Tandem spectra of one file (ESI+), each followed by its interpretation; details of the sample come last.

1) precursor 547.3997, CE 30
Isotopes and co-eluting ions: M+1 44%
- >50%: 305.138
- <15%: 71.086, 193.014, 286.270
Likely formula C33H54O6 ([M+H]+, ion C33H55O6+). Class: Benzene and substituted derivatives. (p = 1.00). It comes off at 706 s.
Candidates for C33H54O6 [M+H]+, with the chance of each: trioctyl benzene-1,2,4-tricarboxylate, CCCCCCCCOC(=O)c1ccc(C(=O)OCCCCCCCC)c(C(=O)OCCCCCCCC)c1: 19%; Tris(2-ethylhexyl)trimellitate, CCCCC(CC)COC(=O)c1ccc(C(=O)OCC(CC)CCCC)c(C(=O)OCC(CC)CCCC)c1: 15%; tris(6-methylheptyl) benzene-1,2,4-tricarboxylate, CC(C)CCCCCOC(=O)c1ccc(C(=O)OCCCCCC(C)C)c(C(=O)OCCCCCC(C)C)c1: 6%; none of these: 60%
Fragment ions: 305.138 C17H21O5+; 71.086 C5H11+

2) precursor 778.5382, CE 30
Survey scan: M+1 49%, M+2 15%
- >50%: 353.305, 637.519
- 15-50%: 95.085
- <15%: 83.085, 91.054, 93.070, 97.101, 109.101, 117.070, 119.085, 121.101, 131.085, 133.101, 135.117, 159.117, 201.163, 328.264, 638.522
[M+H]+ of PE 39:6, C44H76NO8P (rule-based lipid annotation). It comes off at 708 s.
Fragment ions: 637.519 C42H69O4+ loss of C2H8NO4P; 353.305 C22H41O3+; 201.163 C15H21+; 159.117 C12H15+; 135.117 C10H15+; 133.101 C10H13+; 131.085 C10H11+; 121.101 C9H13+; 119.085 C9H11+; 117.070 C9H9+; 109.101 C8H13+; 97.101 C7H13+; 95.085 C7H11+; 93.070 C7H9+; 91.054 C7H7+; 83.085 C6H11+

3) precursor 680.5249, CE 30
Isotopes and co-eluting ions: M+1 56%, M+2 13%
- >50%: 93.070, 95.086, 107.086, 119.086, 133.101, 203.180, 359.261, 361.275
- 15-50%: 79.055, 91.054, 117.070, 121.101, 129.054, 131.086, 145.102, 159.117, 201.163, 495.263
The ion is C43H70NO5+. Class: Glycerolipids. (p = 1.00). It comes off at 709 s.
Fragment ions: 361.275 C26H35N+•; 359.261 C26H33N+•; 203.180 C15H23+; 201.163 C15H21+; 159.117 C12H15+; 145.102 C11H13+; 133.101 C10H13+; 131.086 C10H11+; 129.054 C6H9O3+; 121.101 C9H13+; 119.086 C9H11+; 117.070 C9H9+; 107.086 C8H11+; 95.086 C7H11+; 93.070 C7H9+; 91.054 C7H7+; 79.055 C6H7+

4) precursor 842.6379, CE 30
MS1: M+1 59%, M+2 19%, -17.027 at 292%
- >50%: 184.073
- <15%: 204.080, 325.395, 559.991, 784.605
Not annotated. It comes off at 719 s.

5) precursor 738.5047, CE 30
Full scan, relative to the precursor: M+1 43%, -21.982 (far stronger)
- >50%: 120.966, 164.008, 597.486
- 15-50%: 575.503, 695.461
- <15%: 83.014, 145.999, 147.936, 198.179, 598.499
Likely formula C39H74NO8P ([M+Na]+, ion C39H74NNaO8P+). Class: Glycerophospholipids. (p = 0.93). It comes off at 719 s.
Fragment ions: 695.461 C37H69NaO8P+ loss of C2H5N; 575.503 C37H67O4+ loss of C2H7NNaO4P; 164.008 C2H8NNaO4P+; 145.999 C4H5NO3P+

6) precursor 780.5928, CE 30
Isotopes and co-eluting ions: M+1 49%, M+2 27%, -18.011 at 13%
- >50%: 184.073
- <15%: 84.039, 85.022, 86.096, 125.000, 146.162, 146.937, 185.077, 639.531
The ion is C45H83NO7P+. Class: Glycerophospholipids. (p = 0.99). It comes off at 724 s.
Fragment ions: 184.073 C5H15NO4P+

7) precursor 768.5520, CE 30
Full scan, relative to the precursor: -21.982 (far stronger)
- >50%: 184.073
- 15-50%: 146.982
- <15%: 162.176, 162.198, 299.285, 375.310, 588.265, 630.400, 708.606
The ion is C41H80NNaO8P+. Class: Glycerophospholipids. This ion alone may not settle the call. (p = 0.97). It comes off at 743 s.
Fragment ions: 375.310 C21H43O5+; 146.982 C2H5NaO4P+

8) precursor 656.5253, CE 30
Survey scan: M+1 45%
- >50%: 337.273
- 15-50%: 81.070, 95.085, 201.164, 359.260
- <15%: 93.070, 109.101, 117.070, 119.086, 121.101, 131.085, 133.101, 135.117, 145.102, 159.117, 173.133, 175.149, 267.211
C41H66O5, [M+NH4]+: DG 18:2_20:5 or an isomer (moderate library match). Compound class: diacylglycerol. It comes off at 751 s.
Fragment ions: 359.260 C26H33N+•; 337.273 C21H37O3+; 201.164 C15H21+; 175.149 C13H19+; 159.117 C12H15+; 145.102 C11H13+; 135.117 C10H15+; 133.101 C10H13+; 131.085 C10H11+; 121.101 C9H13+; 119.086 C9H11+; 117.070 C9H9+; 109.101 C8H13+; 95.085 C7H11+; 93.070 C7H9+; 81.070 C6H9+

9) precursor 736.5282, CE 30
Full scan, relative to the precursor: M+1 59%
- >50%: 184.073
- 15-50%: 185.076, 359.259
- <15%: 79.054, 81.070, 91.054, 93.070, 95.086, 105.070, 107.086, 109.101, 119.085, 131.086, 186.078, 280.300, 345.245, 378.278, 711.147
Lipid: PC O-34:6 (C42H74NO7P, [M+H]+). It comes off at 754 s.
Fragment ions: 378.278 C26H36NO+; 280.300 C19H38N+; 184.073 C5H15NO4P+; 131.086 C10H11+; 95.086 C7H11+; 93.070 C7H9+

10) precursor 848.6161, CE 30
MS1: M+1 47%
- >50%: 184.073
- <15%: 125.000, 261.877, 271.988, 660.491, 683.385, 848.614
The ion is C49H87NO8P+. Class: Glycerophospholipids. (p = 0.97). It comes off at 766 s.
Fragment ions: 848.614 precursor; 184.073 C5H15NO4P+

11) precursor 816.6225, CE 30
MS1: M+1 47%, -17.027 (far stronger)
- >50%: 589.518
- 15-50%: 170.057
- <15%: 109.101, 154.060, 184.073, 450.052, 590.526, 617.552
Unknown. It comes off at 767 s.

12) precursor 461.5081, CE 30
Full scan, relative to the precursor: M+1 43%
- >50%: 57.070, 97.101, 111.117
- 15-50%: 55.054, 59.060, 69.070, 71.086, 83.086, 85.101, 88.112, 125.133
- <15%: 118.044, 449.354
Level 4: C33H65+. It comes off at 773 s.
Fragment ions: 125.133 C9H17+; 111.117 C8H15+; 97.101 C7H13+; 85.101 C6H13+; 83.086 C6H11+; 71.086 C5H11+; 69.070 C5H9+; 57.070 C4H9+; 55.054 C4H7+

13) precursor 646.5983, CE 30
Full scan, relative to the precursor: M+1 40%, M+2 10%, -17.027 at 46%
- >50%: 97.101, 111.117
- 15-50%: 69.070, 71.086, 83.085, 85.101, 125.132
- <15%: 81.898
Tentative composition C38H80NO6+. This ion alone may not settle the call. (p = 0.78). It comes off at 777 s.
Fragment ions: 125.132 C9H17+; 111.117 C8H15+; 97.101 C7H13+; 85.101 C6H13+; 83.085 C6H11+; 71.086 C5H11+; 69.070 C5H9+

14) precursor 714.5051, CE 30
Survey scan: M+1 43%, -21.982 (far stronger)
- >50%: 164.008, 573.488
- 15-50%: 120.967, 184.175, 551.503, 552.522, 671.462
[M+Na]+ of C37H74NO8P. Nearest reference: PE 32:0; the fit is partial. Only the total of carbons and double bonds is known. Class: phosphatidylethanolamine. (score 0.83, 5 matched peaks). It comes off at 778 s.
Fragment ions: 671.462 C35H69NaO8P+ loss of C2H5N; 551.503 C35H67O4+ loss of C2H7NNaO4P; 164.008 C2H8NNaO4P+

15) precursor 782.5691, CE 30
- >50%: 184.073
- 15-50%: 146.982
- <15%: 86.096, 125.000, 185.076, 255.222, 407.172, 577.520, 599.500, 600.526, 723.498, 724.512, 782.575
The ion is C42H82NNaO8P+. Class: Glycerophospholipids. (p = 0.97). It comes off at 779 s.
Fragment ions: 782.575 precursor; 599.500 C37H68NaO4+ loss of C5H14NO4P; 577.520 C37H69O4+; 146.982 C2H5NaO4P+; 86.096 C5H12N+

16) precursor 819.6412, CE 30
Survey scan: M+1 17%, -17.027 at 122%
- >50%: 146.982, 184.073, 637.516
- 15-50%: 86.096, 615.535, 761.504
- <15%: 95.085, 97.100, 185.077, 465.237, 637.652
Unassigned. It comes off at 782 s.

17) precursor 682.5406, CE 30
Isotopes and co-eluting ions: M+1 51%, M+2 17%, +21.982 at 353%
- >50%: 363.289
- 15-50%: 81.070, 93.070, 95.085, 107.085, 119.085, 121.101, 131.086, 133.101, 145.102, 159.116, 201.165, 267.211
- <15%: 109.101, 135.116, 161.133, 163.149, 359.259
Tentative composition C43H72NO5+. It comes off at 787 s.
Fragment ions: 363.289 C23H39O3+; 267.211 C20H27+; 161.133 C12H17+; 159.116 C12H15+; 145.102 C11H13+; 135.116 C10H15+; 133.101 C10H13+; 131.086 C10H11+; 121.101 C9H13+; 119.085 C9H11+; 109.101 C8H13+; 107.085 C8H11+; 95.085 C7H11+; 93.070 C7H9+; 81.070 C6H9+

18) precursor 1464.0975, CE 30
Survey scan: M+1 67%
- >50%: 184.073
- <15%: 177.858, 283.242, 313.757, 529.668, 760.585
No annotation. It comes off at 789 s.

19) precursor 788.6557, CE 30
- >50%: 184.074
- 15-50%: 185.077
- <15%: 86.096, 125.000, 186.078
Likely formula C45H90NO7P ([M+H]+, ion C45H91NO7P+). Class: Glycerophospholipids. (p = 0.98). It comes off at 789 s.
Fragment ions: 184.074 C5H15NO4P+

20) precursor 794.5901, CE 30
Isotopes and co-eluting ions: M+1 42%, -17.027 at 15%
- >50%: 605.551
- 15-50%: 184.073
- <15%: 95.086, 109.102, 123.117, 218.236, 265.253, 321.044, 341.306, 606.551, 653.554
The ion is C42H85NO10P+. Class: Glycerophospholipids. (p = 0.99). It comes off at 790 s.
Fragment ions: 605.551 C39H73O4+ loss of C3H12NO6P; 265.253 C18H33O+; 184.073 C5H15NO4P+; 109.102 C8H13+; 95.086 C7H11+

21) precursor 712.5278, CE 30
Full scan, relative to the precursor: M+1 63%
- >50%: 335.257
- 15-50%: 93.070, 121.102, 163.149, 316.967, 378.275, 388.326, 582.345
The ion is C40H75NO7P+. Class: Glycerophospholipids. (p = 0.99). It comes off at 795 s.
Fragment ions: 378.275 C19H41NO4P+; 335.257 C21H35O3+; 121.102 C9H13+; 93.070 C7H9+

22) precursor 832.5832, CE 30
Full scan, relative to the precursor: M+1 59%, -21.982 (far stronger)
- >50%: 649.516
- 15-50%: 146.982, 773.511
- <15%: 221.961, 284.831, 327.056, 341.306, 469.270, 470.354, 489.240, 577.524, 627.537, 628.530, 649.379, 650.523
The ion is C46H84NNaO8P+. (p = 0.91). It comes off at 809 s.
Fragment ions: 650.523 C37H74NNaO4P+ loss of C9H10O4; 469.270 C25H42O6P+; 146.982 C2H5NaO4P+

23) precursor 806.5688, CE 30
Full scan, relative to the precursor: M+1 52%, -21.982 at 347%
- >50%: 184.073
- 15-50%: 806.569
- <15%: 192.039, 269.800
The ion is C44H82NNaO8P+. Class: Glycerophospholipids. This ion alone may not settle the call. (p = 0.92). It comes off at 810 s.
Fragment ions: 806.569 precursor; 192.039 C4H12NNaO4P+

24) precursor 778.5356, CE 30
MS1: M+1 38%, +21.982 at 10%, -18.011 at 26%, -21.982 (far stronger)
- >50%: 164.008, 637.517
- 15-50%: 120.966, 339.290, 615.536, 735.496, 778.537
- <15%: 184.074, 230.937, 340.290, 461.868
The ion is C42H78NNaO8P+. Class: Glycerophospholipids. (p = 0.94). It comes off at 814 s.
Fragment ions: 778.537 precursor; 339.290 C21H39O3+; 164.008 C2H8NNaO4P+

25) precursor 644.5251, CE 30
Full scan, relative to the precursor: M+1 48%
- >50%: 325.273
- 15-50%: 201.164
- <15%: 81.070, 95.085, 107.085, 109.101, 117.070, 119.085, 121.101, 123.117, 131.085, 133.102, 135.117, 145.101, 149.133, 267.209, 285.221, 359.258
Likely formula C40H66O5 ([M+NH4]+, ion C40H70NO5+). (p = 1.00). It comes off at 819 s.
Fragment ions: 359.258 C23H35O3+; 325.273 C20H37O3+; 285.221 C20H29O+; 267.209 C20H27+; 201.164 C15H21+; 149.133 C11H17+; 145.101 C11H13+; 135.117 C10H15+; 133.102 C10H13+; 131.085 C10H11+; 123.117 C9H15+; 121.101 C9H13+; 119.085 C9H11+; 117.070 C9H9+; 109.101 C8H13+; 107.085 C8H11+; 95.085 C7H11+; 81.070 C6H9+

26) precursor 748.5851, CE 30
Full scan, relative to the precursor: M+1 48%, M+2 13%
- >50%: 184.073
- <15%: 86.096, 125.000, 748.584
[M+H]+ of PC 33:0, C41H82NO8P. (p = 0.97). It comes off at 831 s.
Fragment ions: 748.584 precursor; 184.073 C5H15NO4P+

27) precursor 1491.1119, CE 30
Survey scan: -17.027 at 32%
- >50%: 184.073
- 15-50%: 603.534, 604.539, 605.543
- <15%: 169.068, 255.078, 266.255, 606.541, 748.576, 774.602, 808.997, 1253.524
Not annotated. It comes off at 836 s.

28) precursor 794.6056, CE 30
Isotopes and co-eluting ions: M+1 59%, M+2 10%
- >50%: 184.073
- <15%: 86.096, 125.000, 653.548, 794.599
Likely formula C46H84NO7P ([M+H]+, ion C46H85NO7P+). (p = 0.96). It comes off at 842 s.
Fragment ions: 794.599 precursor; 184.073 C5H15NO4P+

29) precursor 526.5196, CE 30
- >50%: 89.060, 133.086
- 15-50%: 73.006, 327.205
The ion is C33H68NO3+. (p = 0.92). It comes off at 847 s.

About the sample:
Sample origin: Caenorhabditis elegans
Mass spectrometer: Thermo Orbitrap ID-X Tribrid
Sample: medium: NGM plates with OP50, 51 mM NaCl; material: whole worms (day 1 adults); time: day 1 adult; method: positive mode lipidomics, C18; genotype: wild type; chromatography: Reversed phase; Thermo Accucore Vanquish C18+ UHPLC (100 x 2.1mm, 1.5um)
Title: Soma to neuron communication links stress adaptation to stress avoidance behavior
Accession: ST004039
